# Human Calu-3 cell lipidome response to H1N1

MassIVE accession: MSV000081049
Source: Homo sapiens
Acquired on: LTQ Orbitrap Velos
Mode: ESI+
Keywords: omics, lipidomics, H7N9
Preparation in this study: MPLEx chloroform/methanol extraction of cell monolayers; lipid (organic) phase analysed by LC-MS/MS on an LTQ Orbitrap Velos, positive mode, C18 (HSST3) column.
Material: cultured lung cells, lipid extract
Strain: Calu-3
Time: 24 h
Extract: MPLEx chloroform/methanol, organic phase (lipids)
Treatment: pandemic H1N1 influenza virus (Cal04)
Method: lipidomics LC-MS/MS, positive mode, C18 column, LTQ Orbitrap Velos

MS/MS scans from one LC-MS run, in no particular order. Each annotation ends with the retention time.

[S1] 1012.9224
713.6441 (30)[C47H85O4+] 149.1324 (24)[C11H17+] 135.1167 (45)[C10H15+] 123.1168 (31)[C9H15+] 121.1012 (49)[C9H13+] 109.1012 (69)[C8H13+] 107.0856 (24)[C8H11+] 97.1013 (40)[C7H13+] 95.0856 (100)[C7H11+] 93.0699 (23)[C7H9+]
Assignment: Lipid: TG 62:4 (C65H118O6, [M+NH4]+). Eluted at 72.6 min.

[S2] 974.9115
702.6479 (17)[C46H86O4+•] 676.6332 (27) 592.5364 (18) 135.1167 (32)[C10H15+] 123.1167 (38)[C9H15+] 121.1010 (35)[C9H13+] 111.1167 (31)[C8H15+] 109.1011 (73)[C8H13+] 97.1012 (63)[C7H13+] 95.0855 (100)[C7H11+]
Assignment: C62H120NO6+; most likely C62H116O6 as [M+NH4]+. No structure assigned. Likely class: Glycerolipids. Eluted at 72.9 min.

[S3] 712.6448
523.4716 (47)[C33H63O4+] 495.4401 (76)[C31H59O4+] 467.4088 (100)[C29H55O4+] 439.3779 (76)[C27H51O4+] 211.2053 (14)[C14H27O+] 183.1740 (14)[C12H23O+] 155.1429 (9)[C10H19O+] 123.1168 (10)[C9H15+] 109.1012 (21)[C8H13+] 95.0856 (27)[C7H11+]
Assignment: Lipid: TG 40:0 (C43H82O6, [M+NH4]+). Eluted at 66.5 min.

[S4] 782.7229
764.8270 (10) 723.7349 (26) 670.3530 (3) 565.5129 (15) 551.6287 (29) 537.5358 (53) 523.5466 (54)[C35H71O2+] 509.5515 (100) 495.4733 (14) 481.5532 (4)
Assignment: Ion formula C48H96NO6+; adduct and structure open. Eluted at 69.2 min.

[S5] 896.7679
599.5028 (100)[C39H67O4+] 263.2368 (19)[C18H31O+] 184.0730 (45) 135.1168 (9)[C10H15+] 123.1169 (12)[C9H15+] 121.1012 (11)[C9H13+] 109.1013 (16)[C8H13+] 107.0856 (7)[C8H11+] 95.0856 (21)[C7H11+] 93.0700 (7)[C7H9+]
Assignment: triacylglycerol; TG 54:6; C57H98O6; [M+NH4]+. Eluted at 68.6 min.

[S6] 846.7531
601.5182 (47)[C39H69O4+] 575.5020 (86)[C37H67O4+] 573.4866 (65)[C37H65O4+] 549.4865 (100)[C35H65O4+] 547.4711 (78)[C35H63O4+] 135.1167 (18)[C10H15+] 123.1168 (21)[C9H15+] 121.1009 (23)[C9H13+] 109.1011 (29)[C8H13+] 95.0855 (39)[C7H11+]
Assignment: triacylglycerol; TG 50:3; C53H96O6; [M+NH4]+. Eluted at 69.3 min.

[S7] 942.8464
645.5814 (38)[C42H77O4+] 643.5646 (100)[C42H75O4+] 629.5491 (39)[C41H73O4+] 617.5494 (29)[C40H73O4+] 615.5354 (29)[C40H71O4+] 603.5341 (35)[C39H71O4+] 135.1167 (28)[C10H15+] 121.1011 (29)[C9H13+] 109.1012 (41)[C8H13+] 95.0856 (54)[C7H11+]
Assignment: triacylglycerol; TG 57:4; C60H108O6; [M+NH4]+. Eluted at 71.2 min.

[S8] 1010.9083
713.6430 (81)[C47H85O4+] 711.6278 (100)[C47H83O4+] 629.5495 (32)[C41H73O4+] 601.5182 (78)[C39H69O4+] 135.1167 (42)[C10H15+] 123.1167 (37)[C9H15+] 121.1011 (52)[C9H13+] 109.1012 (64)[C8H13+] 97.1012 (30)[C7H13+] 95.0856 (82)[C7H11+]
Assignment: triacylglycerol; TG 62:5; C65H116O6; [M+NH4]+. Eluted at 72.2 min.

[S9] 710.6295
549.4871 (71)[C35H65O4+] 521.4554 (65)[C33H61O4+] 493.4248 (41)[C31H57O4+] 465.3932 (82)[C29H53O4+] 439.3777 (51)[C27H51O4+] 437.3614 (23)[C27H49O4+] 411.3466 (100)[C25H47O4+] 127.1116 (15)[C8H15O+] 109.1012 (23)[C8H13+] 95.0856 (29)[C7H11+]
Assignment: triacylglycerol; TG 40:1; C43H80O6; [M+NH4]+. Eluted at 65.2 min.

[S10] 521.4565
521.4545 (19)[C33H61O4+ (precursor)] 149.1322 (13)[C11H17+] 135.1166 (33)[C10H15+] 123.1167 (25)[C9H15+] 121.1011 (37)[C9H13+] 109.1011 (67)[C8H13+] 107.0855 (15)[C8H11+] 97.1012 (33)[C7H13+] 95.0855 (100)[C7H11+] 93.0699 (14)[C7H9+]
Assignment: Ion formula C33H61O4+; adduct and structure open. Likely class: Glycerolipids. Eluted at 68.9 min.

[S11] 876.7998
603.5338 (43)[C39H71O4+] 577.5182 (100)[C37H69O4+] 265.2521 (20)[C18H33O+] 239.2368 (6)[C16H31O+] 135.1166 (7)[C10H15+] 123.1167 (6)[C9H15+] 121.1011 (6)[C9H13+] 109.1012 (14)[C8H13+] 97.1012 (8)[C7H13+] 95.0856 (20)[C7H11+]
Assignment: Lipid: TG 52:2 (C55H102O6, [M+NH4]+). Eluted at 70.5 min.

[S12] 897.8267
897.8137 (34) 565.5549 (18)[C37H73O3+] 371.2943 (12)[C25H39O2+] 315.2677 (100)[C22H35O+] 297.2572 (22)[C22H33+] 217.1947 (25)[C16H25+] 203.1792 (32)[C15H23+] 184.0729 (18)[C9H12O4+•] 133.1010 (9)[C10H13+] 95.0856 (12)[C7H11+]
Assignment: C59H109O5+; most likely C59H108O5 as [M+H]+. No structure assigned. Likely class: Glycerolipids. Eluted at 72.4 min.

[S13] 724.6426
563.5021 (93)[C36H67O4+] 549.4881 (40)[C35H65O4+] 479.4092 (33)[C30H55O4+] 465.3933 (26)[C29H53O4+] 453.3931 (41)[C28H53O4+] 451.3779 (100)[C28H51O4+] 439.3778 (82)[C27H51O4+] 425.3625 (54)[C26H49O4+] 109.1013 (29)[C8H13+] 95.0856 (27)[C7H11+]
Assignment: [M+NH4]+ of TG 41:1, C44H82O6 (rule-based lipid annotation). Eluted at 66.1 min.

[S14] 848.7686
603.5350 (22)[C39H71O4+] 577.5175 (65)[C37H69O4+] 575.5024 (100)[C37H67O4+] 551.5023 (40)[C35H67O4+] 549.4875 (95)[C35H65O4+] 265.2524 (16)[C18H33O+] 239.2366 (14)[C16H31O+] 135.1168 (14)[C10H15+] 109.1012 (21)[C8H13+] 95.0855 (27)[C7H11+]
Assignment: triacylglycerol; TG 50:2; C53H98O6; [M+NH4]+. Only the total of carbons and double bonds is known. Eluted at 70.0 min.

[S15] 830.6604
689.6432 (24)[C45H85O4+] 265.2520 (3) 186.0772 (6) 185.0766 (18) 184.0729 (100)[C5H15NO4P+] 124.9997 (2)
Assignment: Ion formula C47H93NO8P+; adduct and structure open. Likely class: Glycerophospholipids. Eluted at 65.4 min.

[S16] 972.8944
687.6270 (32)[C45H83O4+] 673.6120 (100)[C44H81O4+] 659.5969 (23)[C43H79O4+] 603.5345 (27)[C39H71O4+] 589.5180 (38)[C38H69O4+] 265.2519 (22)[C18H33O+] 121.1011 (20)[C9H13+] 109.1012 (26)[C8H13+] 97.1012 (20)[C7H13+] 95.0856 (36)[C7H11+]
Assignment: Lipid: TG 59:3 (C62H114O6, [M+NH4]+). Only the total of carbons and double bonds is known. Eluted at 72.4 min.

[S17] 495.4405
495.4389 (13)[C31H59O4+ (precursor)] 439.2027 (8) 383.1404 (12) 183.1740 (9)[C12H23O+] 137.1324 (8)[C10H17+] 123.1167 (24)[C9H15+] 111.1168 (9)[C8H15+] 109.1012 (66)[C8H13+] 97.1012 (19)[C7H13+] 95.0856 (100)[C7H11+]
Assignment: Ion formula C31H59O4+; adduct and structure open. Eluted at 68.9 min.

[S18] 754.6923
537.4865 (38)[C34H65O4+] 523.4708 (40)[C33H63O4+] 509.4551 (100)[C32H61O4+] 495.4398 (67)[C31H59O4+] 481.4244 (77)[C30H57O4+] 467.4083 (19)[C29H55O4+] 211.2050 (15)[C14H27O+] 123.1167 (22)[C9H15+] 109.1011 (35)[C8H13+] 95.0855 (40)[C7H11+]
Assignment: Lipid: TG 43:0 (C46H88O6, [M+NH4]+). Eluted at 68.1 min.

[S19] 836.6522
777.5857 (13) 653.6055 (20) 476.3853 (45)[C26H55NO4P+] 378.4084 (26)[C26H52N+] 361.2732 (100)[C23H37O3+] 203.1792 (22)[C15H23+] 184.0730 (69)[C5H15NO4P+] 146.9814 (17) 121.1012 (14)[C9H13+] 119.0856 (17)[C9H11+]
Assignment: Ion formula C49H91NO7P+; adduct and structure open. Likely class: Glycerophospholipids. Eluted at 64.9 min.

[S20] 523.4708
523.4714 (100)[C33H63O4+ (precursor)] 239.2364 (12)[C16H31O+] 211.2051 (19)[C14H27O+] 151.1481 (4)[C11H19+] 137.1324 (11)[C10H17+] 123.1167 (22)[C9H15+] 111.1168 (11)[C8H15+] 109.1012 (40)[C8H13+] 97.1012 (15)[C7H13+] 95.0856 (57)[C7H11+]
Assignment: Ion formula C33H63O4+; adduct and structure open. Likely class: Glycerolipids. Eluted at 70.0 min.

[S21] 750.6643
589.5175 (21)[C38H69O4+] 575.5027 (9)[C37H67O4+] 561.4868 (4)[C36H65O4+] 479.4088 (14)[C30H55O4+] 465.3934 (24)[C29H53O4+] 451.3777 (32)[C28H51O4+] 265.2524 (3) 186.0774 (7) 185.0766 (22) 184.0730 (100)
Assignment: [M+NH4]+ of TG 43:2, C46H84O6 (rule-based lipid annotation). Eluted at 66.2 min.

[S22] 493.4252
493.4248 (91)[C31H57O4+ (precursor)] 265.2521 (19)[C18H33O+] 155.1429 (49)[C10H19O+] 137.1324 (23)[C10H17+] 135.1167 (33)[C10H15+] 123.1167 (17)[C9H15+] 121.1012 (34)[C9H13+] 109.1013 (45)[C8H13+] 97.1013 (31)[C7H13+] 95.0856 (100)[C7H11+]
Assignment: Ion formula C31H57O4+; adduct and structure open. Likely class: Glycerolipids. Eluted at 67.9 min.

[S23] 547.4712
547.4710 (82)[C35H63O4+ (precursor)] 149.1323 (20)[C11H17+] 137.1323 (21)[C10H17+] 135.1167 (39)[C10H15+] 123.1167 (40)[C9H15+] 121.1011 (46)[C9H13+] 109.1012 (67)[C8H13+] 97.1012 (29)[C7H13+] 95.0856 (100)[C7H11+] 93.0699 (21)[C7H9+]
Assignment: C35H63O4+; most likely C35H64O5 as [M+H-H2O]+. No structure assigned. Likely class: Glycerolipids. Eluted at 69.2 min.

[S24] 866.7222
683.6675 (5)[C47H87O2+] 683.5709 (5) 521.4547 (21)[C33H61O4+] 207.9977 (6) 184.0728 (100) 146.9815 (11) 135.1165 (4)[C10H15+] 121.1010 (5)[C9H13+] 109.1011 (5)[C8H13+] 95.0856 (9)[C7H11+]
Assignment: triacylglycerol; TG 52:7; C55H92O6; [M+NH4]+. Eluted at 67.6 min.

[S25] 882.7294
865.1812 (20) 864.1979 (18) 823.7346 (12) 626.4684 (16)[C36H67O6P+•] 625.6422 (10) 608.6788 (6) 600.6451 (9)[C42H82N+] 599.5573 (11) 508.3288 (7) 184.0718 (100)
Assignment: Level 3: PC O-44:3 | C52H100NO7P | [M+H]+. Eluted at 75.2 min.

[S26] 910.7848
611.5027 (46)[C40H67O4+] 589.5182 (98)[C38H69O4+] 577.5195 (49)[C37H69O4+] 563.5020 (43)[C36H67O4+] 203.1792 (47)[C15H23+] 184.0730 (100) 135.1167 (45)[C10H15+] 121.1012 (51)[C9H13+] 109.1012 (53)[C8H13+] 95.0856 (69)[C7H11+]
Assignment: Lipid: TG 55:6 (C58H100O6, [M+NH4]+). Only the total of carbons and double bonds is known. Eluted at 69.5 min.

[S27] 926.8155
625.5173 (30)[C41H69O4+] 605.5493 (100)[C39H73O4+] 341.3046 (37)[C21H41O3+] 339.2887 (32)[C21H39O3+] 203.1789 (55)[C15H23+] 133.1010 (28)[C10H13+] 119.0854 (32)[C9H11+] 109.1012 (27)[C8H13+] 95.0855 (37)[C7H11+] 91.0542 (26)[C7H7+]
Assignment: triacylglycerol; TG 56:5; C59H104O6; [M+NH4]+. Eluted at 70.7 min.

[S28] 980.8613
683.5976 (25)[C45H79O4+] 681.5807 (100)[C45H77O4+] 653.5481 (24)[C43H73O4+] 631.5648 (30)[C41H75O4+] 603.5344 (50)[C39H71O4+] 265.2521 (31)[C18H33O+] 135.1167 (35)[C10H15+] 121.1012 (42)[C9H13+] 109.1012 (43)[C8H13+] 95.0856 (59)[C7H11+]
Assignment: Level 3: TG 60:6 | C63H110O6 | [M+NH4]+. Eluted at 71.1 min.

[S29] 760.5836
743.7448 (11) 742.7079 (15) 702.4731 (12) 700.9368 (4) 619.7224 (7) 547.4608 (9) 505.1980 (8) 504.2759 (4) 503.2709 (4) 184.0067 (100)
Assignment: Ion formula C42H83NO8P+; adduct and structure open. Likely class: Glycerophospholipids. Eluted at 76.6 min.

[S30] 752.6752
577.5182 (45)[C37H69O4+] 563.5023 (64)[C36H67O4+] 507.4397 (42)[C32H59O4+] 493.4243 (25)[C31H57O4+] 481.4248 (26)[C30H57O4+] 479.4087 (97)[C30H55O4+] 467.4089 (53)[C29H55O4+] 453.3932 (100)[C28H53O4+] 109.1012 (30)[C8H13+] 95.0856 (43)[C7H11+]
Assignment: triacylglycerol; TG 43:1; C46H86O6; [M+NH4]+. Eluted at 67.3 min.

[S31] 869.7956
869.7892 (15)[C57H105O5+ (precursor)] 613.5552 (15)[C41H73O3+] 537.5230 (20)[C35H69O3+] 315.2676 (100)[C22H35O+] 313.2730 (11)[C19H37O3+] 297.2571 (21)[C22H33+] 217.1944 (22)[C16H25+] 203.1789 (32)[C15H23+] 184.0728 (23)[C9H12O4+•] 95.0855 (12)[C7H11+]
Assignment: C57H105O5+; most likely C57H104O5 as [M+H]+. No structure assigned. Likely class: Glycerolipids. Eluted at 71.6 min.
